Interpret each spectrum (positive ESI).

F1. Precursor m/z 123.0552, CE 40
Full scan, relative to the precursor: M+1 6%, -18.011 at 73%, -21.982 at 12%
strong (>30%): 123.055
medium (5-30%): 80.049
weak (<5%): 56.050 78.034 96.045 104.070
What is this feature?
Ion C6H7N2O+, likely [M+H]+ of C6H6N2O; structure open. Retention 5.5 min.
Peak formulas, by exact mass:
- m/z 123.055 C6H7N2O+ precursor
- m/z 96.045 C5H6NO+ (loss of HCN)
- m/z 80.049 C5H6N+ (loss of HNCO)
- m/z 78.034 C5H4N+ (loss of CH3NO)
- m/z 56.050 C3H6N+ (loss of C3HNO)
Chance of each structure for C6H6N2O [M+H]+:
- Nicotinamide, NC(=O)c1cccnc1 48%
- Isonicotinamide, NC(=O)c1ccncc1 20%
- something else 32%

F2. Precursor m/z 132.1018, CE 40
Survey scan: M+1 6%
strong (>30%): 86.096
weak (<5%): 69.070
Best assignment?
Ion C6H14NO2+, likely [M+H]+ of C6H13NO2; structure open. Class: Carboxylic acids and derivatives. Retention 6.2 min.
Peak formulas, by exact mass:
- m/z 86.096 C5H12N+ (loss of CH2O2)
Chance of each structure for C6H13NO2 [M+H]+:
- Leucine, CC(C)CC(N)C(=O)O 28%
- Isoleucine, CCC(C)C(N)C(=O)O 8%
- something else 64%

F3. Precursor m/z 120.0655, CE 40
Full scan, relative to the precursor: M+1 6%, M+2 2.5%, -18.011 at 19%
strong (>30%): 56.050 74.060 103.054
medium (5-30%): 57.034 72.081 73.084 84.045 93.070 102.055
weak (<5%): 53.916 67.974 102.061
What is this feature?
Ion C4H10NO3+, likely [M+H]+ of C4H9NO3; structure open. Class: Carboxylic acids and derivatives. Retention 6.7 min.
Peak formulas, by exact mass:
- m/z 102.055 C4H8NO2+ (loss of H2O)
- m/z 84.045 C4H6NO+ (loss of 2 H2O)
- m/z 74.060 C3H8NO+ (loss of CH2O2)
- m/z 57.034 C3H5O+ (loss of CH5NO2)
- m/z 56.050 C3H6N+ (loss of CH2O2 + H2O)
Chance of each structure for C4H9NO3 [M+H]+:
- threonine, CC(O)C(N)C(=O)O 16%
- something else 84%

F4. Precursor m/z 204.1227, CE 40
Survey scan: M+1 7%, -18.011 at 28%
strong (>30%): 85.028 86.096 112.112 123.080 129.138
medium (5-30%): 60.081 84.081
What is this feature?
The ion is C9H18NO4+. Retention 7.1 min.
Peak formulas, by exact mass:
- m/z 123.080 C8H11O+ (loss of CH7NO3)
- m/z 112.112 C7H14N+ (loss of C2H4O4)
- m/z 86.096 C5H12N+
- m/z 85.028 C4H5O2+
- m/z 84.081 C5H10N+
- m/z 60.081 C3H10N+

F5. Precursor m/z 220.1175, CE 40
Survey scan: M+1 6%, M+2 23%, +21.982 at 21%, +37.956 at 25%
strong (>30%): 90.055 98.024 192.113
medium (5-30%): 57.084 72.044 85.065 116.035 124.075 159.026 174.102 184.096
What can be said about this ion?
Ion C9H18NO5+, likely [M+H]+ of C9H17NO5; structure open. Retention 7.1 min.
Peak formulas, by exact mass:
- m/z 184.096 C9H14NO3+ (loss of 2 H2O)
- m/z 124.075 C7H10NO+ (loss of C2H8O4)
- m/z 116.035 C4H6NO3+
- m/z 98.024 C4H4NO2+
- m/z 90.055 C3H8NO2+
- m/z 85.065 C5H9O+
- m/z 72.044 C3H6NO+
Chance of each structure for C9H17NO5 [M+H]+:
- pantothenic acid, CC(C)(CO)C(O)C(=O)NCCC(=O)O 37%
- something else 63%

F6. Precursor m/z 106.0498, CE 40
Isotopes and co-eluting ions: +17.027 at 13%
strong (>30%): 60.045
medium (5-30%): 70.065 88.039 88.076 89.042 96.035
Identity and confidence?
Ion C3H8NO3+, likely [M+H]+ of C3H7NO3; structure open. Class: Carboxylic acids and derivatives. Retention 7.2 min.
Peak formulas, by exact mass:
- m/z 88.039 C3H6NO2+ (loss of H2O)
- m/z 60.045 C2H6NO+ (loss of CH2O2)
Chance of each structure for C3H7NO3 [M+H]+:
- SERINE, NC(CO)C(=O)O 45%
- something else 55%

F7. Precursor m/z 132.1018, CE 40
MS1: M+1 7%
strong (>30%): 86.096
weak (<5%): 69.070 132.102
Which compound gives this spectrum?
Ion C6H14NO2+, likely [M+H]+ of C6H13NO2; structure open. Class: Carboxylic acids and derivatives. Retention 7.2 min.
Peak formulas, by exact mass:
- m/z 132.102 C6H14NO2+ precursor
- m/z 86.096 C5H12N+ (loss of CH2O2)
Chance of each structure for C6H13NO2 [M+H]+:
- Leucine, CC(C)CC(N)C(=O)O 28%
- Isoleucine, CCC(C)C(N)C(=O)O 8%
- something else 64%

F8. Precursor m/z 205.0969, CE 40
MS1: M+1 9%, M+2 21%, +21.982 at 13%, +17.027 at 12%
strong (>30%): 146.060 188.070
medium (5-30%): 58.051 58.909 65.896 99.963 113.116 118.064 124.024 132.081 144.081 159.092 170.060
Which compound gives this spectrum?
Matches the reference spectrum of Tryptophan. Formula C11H12N2O2, ion [M+H]+, structure NC(Cc1c[nH]c2ccccc12)C(=O)O. Ambiguous: O=C(O)CNCc1c[nH]c2ccccc12 fits too. Compound class: Organoheterocyclic compounds > Indoles and derivatives. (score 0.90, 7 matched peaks). Retention 7.4 min.
Peak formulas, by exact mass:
- m/z 188.070 C11H10NO2+ (loss of NH3)
- m/z 170.060 C11H8NO+ (loss of H2O + NH3)
- m/z 159.092 C10H11N2+ (loss of CH2O2)
- m/z 146.060 C9H8NO+ (loss of C2H5NO)
- m/z 144.081 C10H10N+ (loss of CH3NO2)
- m/z 132.081 C9H10N+ (loss of C2H3NO2)
- m/z 118.064 C8H8N+ (loss of C3H5NO2)

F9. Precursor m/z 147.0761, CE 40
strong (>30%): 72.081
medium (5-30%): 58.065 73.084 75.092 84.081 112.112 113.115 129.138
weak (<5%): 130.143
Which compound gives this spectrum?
The ion is C5H11N2O3+. Class: Carboxylic acids and derivatives. Retention 7.7 min.
Peak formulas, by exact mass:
- m/z 75.092 C3H11N2+ (loss of C2O3)
- m/z 72.081 C4H10N+ (loss of CHNO3)
- m/z 58.065 C3H8N+ (loss of C2H3NO3)
Chance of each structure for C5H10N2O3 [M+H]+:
- Glutamine, NC(=O)CCC(N)C(=O)O 30%
- 2-(3-aminopropylamino)-2-oxoacetic acid, NCCCNC(=O)C(=O)O (in silico) 5%
- something else 65%

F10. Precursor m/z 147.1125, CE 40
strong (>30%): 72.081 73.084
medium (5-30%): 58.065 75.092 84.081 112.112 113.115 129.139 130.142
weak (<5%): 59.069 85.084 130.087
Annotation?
The ion is C6H15N2O2+. Retention 7.8 min.
Peak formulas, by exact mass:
- m/z 84.081 C5H10N+ (loss of CH5NO2)
- m/z 75.092 C3H11N2+ (loss of C3H4O2)
- m/z 72.081 C4H10N+ (loss of C2H5NO2)
- m/z 58.065 C3H8N+ (loss of C3H7NO2)

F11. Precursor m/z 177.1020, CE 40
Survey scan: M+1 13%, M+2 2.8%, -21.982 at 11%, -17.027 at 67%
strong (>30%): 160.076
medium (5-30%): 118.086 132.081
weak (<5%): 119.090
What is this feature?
Ion C10H13N2O+, likely [M+H]+ of C10H12N2O; structure open. Retention 7.9 min.
Peak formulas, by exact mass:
- m/z 160.076 C10H10NO+ (loss of NH3)
- m/z 132.081 C9H10N+ (loss of CH3NO)
Chance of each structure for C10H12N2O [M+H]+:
- CC1(C)NC(=O)c2ccccc2N1 42%
- 4-Hydroxytryptamine, NCCc1c[nH]c2cccc(O)c12 6%
- something else 52%

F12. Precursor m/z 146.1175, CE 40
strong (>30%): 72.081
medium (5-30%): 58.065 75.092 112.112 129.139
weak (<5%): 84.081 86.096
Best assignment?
The ion is C7H16NO2+. Class: Carboxylic acids and derivatives. Retention 7.9 min.
Peak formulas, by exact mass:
- m/z 84.081 C5H10N+ (loss of C2H6O2)
- m/z 72.081 C4H10N+ (loss of C3H6O2)
- m/z 58.065 C3H8N+ (loss of C4H8O2)

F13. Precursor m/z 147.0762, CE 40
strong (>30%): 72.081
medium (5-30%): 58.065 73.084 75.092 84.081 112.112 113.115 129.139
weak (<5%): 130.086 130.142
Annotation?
The ion is C5H11N2O3+. Class: Carboxylic acids and derivatives. Retention 8.1 min.
Peak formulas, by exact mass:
- m/z 75.092 C3H11N2+ (loss of C2O3)
- m/z 72.081 C4H10N+ (loss of CHNO3)
- m/z 58.065 C3H8N+ (loss of C2H3NO3)
Chance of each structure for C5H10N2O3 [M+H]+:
- Glutamine, NC(=O)CCC(N)C(=O)O 30%
- 2-(3-aminopropylamino)-2-oxoacetic acid, NCCCNC(=O)C(=O)O (in silico) 5%
- something else 65%

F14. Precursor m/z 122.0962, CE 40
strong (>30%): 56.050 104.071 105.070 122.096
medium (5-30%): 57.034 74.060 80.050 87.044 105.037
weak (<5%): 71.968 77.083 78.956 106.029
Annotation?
The ion is C8H12N+. Class: Benzene and substituted derivatives. Retention 8.1 min.
Peak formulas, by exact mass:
- m/z 122.096 C8H12N+ precursor
- m/z 105.070 C8H9+ (loss of NH3)
- m/z 80.050 C5H6N+ (loss of C3H6)
- m/z 56.050 C3H6N+ (loss of C5H6)
Chance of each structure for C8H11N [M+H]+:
- Phenethylamine, NCCc1ccccc1 26%
- something else 74%

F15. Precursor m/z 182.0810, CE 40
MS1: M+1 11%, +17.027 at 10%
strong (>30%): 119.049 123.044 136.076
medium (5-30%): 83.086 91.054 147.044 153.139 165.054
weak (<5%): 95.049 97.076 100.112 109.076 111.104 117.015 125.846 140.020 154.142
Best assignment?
[M+H]+ of Tyrosine (C9H11NO3); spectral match. NC(Cc1ccc(O)cc1)C(=O)O. Compound class: Organic acids and derivatives > Carboxylic acids and derivatives. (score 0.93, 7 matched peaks). Retention 8.5 min.
Peak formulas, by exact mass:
- m/z 165.054 C9H9O3+ (loss of NH3)
- m/z 147.044 C9H7O2+ (loss of H2O + NH3)
- m/z 136.076 C8H10NO+ (loss of CH2O2)
- m/z 123.044 C7H7O2+ (loss of C2H5NO)
- m/z 119.049 C8H7O+ (loss of CH5NO2)
- m/z 95.049 C6H7O+ (loss of C3H5NO2)
- m/z 91.054 C7H7+ (loss of C2H5NO3)

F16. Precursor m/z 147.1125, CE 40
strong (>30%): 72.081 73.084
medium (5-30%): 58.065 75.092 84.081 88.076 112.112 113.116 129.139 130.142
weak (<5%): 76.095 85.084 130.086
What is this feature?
The ion is C6H15N2O2+. Retention 8.5 min.
Peak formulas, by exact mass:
- m/z 130.086 C6H12NO2+ (loss of NH3)
- m/z 88.076 C4H10NO+ (loss of C2H5NO)
- m/z 84.081 C5H10N+ (loss of CH5NO2)
- m/z 72.081 C4H10N+ (loss of C2H5NO2)
- m/z 58.065 C3H8N+ (loss of C3H7NO2)

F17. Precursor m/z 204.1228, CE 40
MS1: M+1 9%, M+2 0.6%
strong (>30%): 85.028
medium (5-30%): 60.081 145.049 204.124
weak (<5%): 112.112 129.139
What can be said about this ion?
The ion is C9H18NO4+. Class: Carboxylic acids and derivatives. Retention 8.6 min.
Peak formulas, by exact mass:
- m/z 204.124 C9H18NO4+ precursor
- m/z 145.049 C6H9O4+ (loss of C3H9N)
- m/z 112.112 C7H14N+ (loss of C2H4O4)
- m/z 85.028 C4H5O2+
- m/z 60.081 C3H10N+

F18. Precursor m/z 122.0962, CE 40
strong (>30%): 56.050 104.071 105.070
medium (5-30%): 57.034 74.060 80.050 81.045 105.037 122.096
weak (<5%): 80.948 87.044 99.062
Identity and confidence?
The ion is C8H12N+. Class: Benzene and substituted derivatives. Retention 8.8 min.
Peak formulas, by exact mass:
- m/z 122.096 C8H12N+ precursor
- m/z 105.070 C8H9+ (loss of NH3)
- m/z 80.050 C5H6N+ (loss of C3H6)
- m/z 56.050 C3H6N+ (loss of C5H6)
Chance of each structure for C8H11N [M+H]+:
- Phenethylamine, NCCc1ccccc1 26%
- something else 74%

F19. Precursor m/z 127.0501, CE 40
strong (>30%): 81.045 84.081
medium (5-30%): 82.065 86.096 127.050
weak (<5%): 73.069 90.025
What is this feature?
Ion C5H7N2O2+, likely [M+H]+ of C5H6N2O2; structure open. Retention 8.9 min.
Peak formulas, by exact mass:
- m/z 127.050 C5H7N2O2+ precursor
- m/z 81.045 C4H5N2+ (loss of CH2O2)
Chance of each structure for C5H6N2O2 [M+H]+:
- 4-imidazoleacetic acid, O=C(O)Cc1cnc[nH]1 42%
- something else 58%

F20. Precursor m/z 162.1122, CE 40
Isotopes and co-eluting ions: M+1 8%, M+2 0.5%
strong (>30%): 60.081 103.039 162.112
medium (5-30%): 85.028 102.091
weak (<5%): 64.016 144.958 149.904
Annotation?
The ion is C7H16NO3+. Retention 10.1 min.
Peak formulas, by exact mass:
- m/z 162.112 C7H16NO3+ precursor
- m/z 103.039 C4H7O3+ (loss of C3H9N)
- m/z 102.091 C5H12NO+ (loss of C2H4O2)
- m/z 85.028 C4H5O2+ (loss of C3H11NO)
- m/z 60.081 C3H10N+

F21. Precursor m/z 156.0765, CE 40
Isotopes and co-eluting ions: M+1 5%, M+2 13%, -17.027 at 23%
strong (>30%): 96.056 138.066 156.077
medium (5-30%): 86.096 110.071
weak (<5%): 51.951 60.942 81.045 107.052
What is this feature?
Ion C6H10N3O2+, likely [M+H]+ of C6H9N3O2; structure open. Retention 10.2 min.
Peak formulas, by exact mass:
- m/z 156.077 C6H10N3O2+ precursor
- m/z 138.066 C6H8N3O+ (loss of H2O)
- m/z 110.071 C5H8N3+ (loss of CH2O2)
- m/z 96.056 C4H6N3+ (loss of C2H4O2)
- m/z 81.045 C4H5N2+ (loss of C2H5NO2)

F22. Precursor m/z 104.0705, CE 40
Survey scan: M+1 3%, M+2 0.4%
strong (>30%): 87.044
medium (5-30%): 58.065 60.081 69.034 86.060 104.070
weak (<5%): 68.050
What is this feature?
[M+H]+ of gamma-Aminobutyric acid (C4H9NO2); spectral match. NCCCC(=O)O The isomer 3-aminoisobutanoic acid (CC(CN)C(=O)O) fits about as well. Compound class: Carboxylic acids and derivatives. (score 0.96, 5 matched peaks). Retention 10.4 min.
Peak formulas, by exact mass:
- m/z 104.070 C4H10NO2+ precursor
- m/z 87.044 C4H7O2+ (loss of NH3)
- m/z 86.060 C4H8NO+ (loss of H2O)
- m/z 69.034 C4H5O+ (loss of H2O + NH3)
- m/z 68.050 C4H6N+ (loss of 2 H2O)
- m/z 60.081 C3H10N+ (loss of CO2)

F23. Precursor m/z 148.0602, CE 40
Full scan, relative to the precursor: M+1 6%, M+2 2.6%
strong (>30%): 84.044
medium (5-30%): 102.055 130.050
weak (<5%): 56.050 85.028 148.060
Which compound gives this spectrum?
Putatively glutamic acid (C5H9NO4, [M+H]+): NC(CCC(=O)O)C(=O)O. (Organic acids and derivatives > Carboxylic acids and derivatives). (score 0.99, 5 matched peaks). Retention 10.5 min.
Peak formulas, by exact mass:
- m/z 148.060 C5H10NO4+ precursor
- m/z 130.050 C5H8NO3+ (loss of H2O)
- m/z 102.055 C4H8NO2+ (loss of CH2O2)
- m/z 85.028 C4H5O2+ (loss of CH5NO2)
- m/z 84.044 C4H6NO+ (loss of CH2O2 + H2O)
- m/z 56.050 C3H6N+ (loss of C2H4O4)

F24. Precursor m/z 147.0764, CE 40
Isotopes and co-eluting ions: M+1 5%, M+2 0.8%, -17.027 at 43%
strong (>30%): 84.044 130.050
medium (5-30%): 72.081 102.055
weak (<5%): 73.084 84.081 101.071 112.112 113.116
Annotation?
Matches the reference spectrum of Glutamine. Formula C5H10N2O3, ion [M+H]+, structure N=C(O)CCC(N)C(=O)O. No standard was run, so an isomer is possible. Compound class: Organic acids and derivatives / Carboxylic acids and derivatives. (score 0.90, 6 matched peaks). Retention 10.5 min.
Peak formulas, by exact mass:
- m/z 130.050 C5H8NO3+ (loss of NH3)
- m/z 102.055 C4H8NO2+ (loss of CH3NO)
- m/z 101.071 C4H9N2O+ (loss of CH2O2)
- m/z 84.044 C4H6NO+ (loss of CH5NO2)

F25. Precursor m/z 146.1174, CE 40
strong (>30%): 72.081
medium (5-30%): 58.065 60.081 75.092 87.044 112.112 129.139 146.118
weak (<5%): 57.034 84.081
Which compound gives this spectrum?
The ion is C7H16NO2+. Retention 10.8 min.
Peak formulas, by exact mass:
- m/z 146.118 C7H16NO2+ precursor
- m/z 87.044 C4H7O2+ (loss of C3H9N)
- m/z 72.081 C4H10N+ (loss of C3H6O2)
- m/z 60.081 C3H10N+ (loss of C4H6O2)
- m/z 58.065 C3H8N+ (loss of C4H8O2)

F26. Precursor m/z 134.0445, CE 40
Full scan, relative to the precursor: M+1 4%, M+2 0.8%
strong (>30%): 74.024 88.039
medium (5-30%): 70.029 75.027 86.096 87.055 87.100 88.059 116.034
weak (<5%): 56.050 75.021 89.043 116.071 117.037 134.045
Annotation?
C4H7NO4, seen as [M+H]+; assigned to Aspartic acid, NC(CC(=O)O)C(=O)O. Class: Carboxylic acids and derivatives. Retention 10.8 min.
Peak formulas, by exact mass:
- m/z 134.045 C4H8NO4+ precursor
- m/z 116.034 C4H6NO3+ (loss of H2O)
- m/z 88.039 C3H6NO2+ (loss of CH2O2)
- m/z 74.024 C2H4NO2+ (loss of C2H4O2)
- m/z 70.029 C3H4NO+ (loss of CH2O2 + H2O)
Chance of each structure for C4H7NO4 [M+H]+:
- Aspartic acid, NC(CC(=O)O)C(=O)O 92%
- something else 8%

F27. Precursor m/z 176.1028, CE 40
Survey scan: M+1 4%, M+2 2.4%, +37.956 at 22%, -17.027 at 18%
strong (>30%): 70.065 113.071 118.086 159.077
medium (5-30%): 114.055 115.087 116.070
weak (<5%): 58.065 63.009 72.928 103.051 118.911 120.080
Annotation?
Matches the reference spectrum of Citrulline. Formula C6H13N3O3, ion [M+H]+, structure NC(=O)NCCCC(N)C(=O)O. Class: Carboxylic acids and derivatives. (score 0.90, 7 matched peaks). Retention 10.9 min.
Peak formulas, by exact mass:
- m/z 159.077 C6H11N2O3+ (loss of NH3)
- m/z 118.086 C5H12NO2+ (*CCCC(N)C(=O)O)
- m/z 116.070 C5H10NO2+ (*CCCC(N)C(=O)O)
- m/z 115.087 C5H11N2O+ (loss of CH3NO2)
- m/z 114.055 C5H8NO2+ (loss of CH6N2O)
- m/z 113.071 C5H9N2O+ (loss of CH5NO2)
- m/z 70.065 C4H8N+

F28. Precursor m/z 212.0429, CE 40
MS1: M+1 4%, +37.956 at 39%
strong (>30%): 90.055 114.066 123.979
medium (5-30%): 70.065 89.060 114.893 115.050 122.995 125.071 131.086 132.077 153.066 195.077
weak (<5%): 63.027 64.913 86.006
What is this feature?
C4H10N3O5P, [M+H]+: Phosphocreatine or an isomer (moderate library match). CN(CC(=O)O)C(=N)NP(=O)(O)O. Class: Organic acids and derivatives / Carboxylic acids and derivatives. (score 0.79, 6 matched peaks). Retention 11.5 min.
Peak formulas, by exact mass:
- m/z 132.077 C4H10N3O2+ (loss of HPO3)
- m/z 123.979 CH3NO4P+ (loss of C3H8N2O)
- m/z 115.050 C4H7N2O2+ (loss of H4NO3P)
- m/z 114.066 C4H8N3O+ (loss of H3PO4)
- m/z 90.055 C3H8NO2+

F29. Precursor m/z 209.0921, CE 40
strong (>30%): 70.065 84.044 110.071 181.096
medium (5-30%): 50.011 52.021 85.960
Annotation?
The ion is C10H13N2O3+. Class: Carboxylic acids and derivatives. Retention 12.4 min.
Peak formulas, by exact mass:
- m/z 181.096 C9H13N2O2+ (loss of CO)
- m/z 84.044 C4H6NO+
- m/z 70.065 C4H8N+
Chance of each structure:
- 1,7-diazatricyclo[7.3.0.03,7]dodecane-2,6,8-trione, O=C1C2CCC(=O)N2C(=O)C2CCCN12 as [M+H]+ 21%
- Cyclo(Pro-Glu), O=C(O)CCC1NC(=O)C2CCCN2C1=O as [M+H-H2O]+ 10%
- PyroGlu-Pro, O=C1CCC(C(=O)N2CCCC2C(=O)O)N1 as [M+H-H2O]+ 6%
- something else 63%

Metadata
Sample origin: Mus musculus
MS platform: Thermo Q Exactive Orbitrap
Study design: Untargeted metabolomics of mouse tumor antigen-specific OT-1 T cells with chronic ATF4 expression, comparing two genotypes with four biological replicates each. The study examines how sustained ATF4 activity alters T cell mitochondrial and TCA cycle metabolism.
Material: T cells
Extract: 80% methanol
This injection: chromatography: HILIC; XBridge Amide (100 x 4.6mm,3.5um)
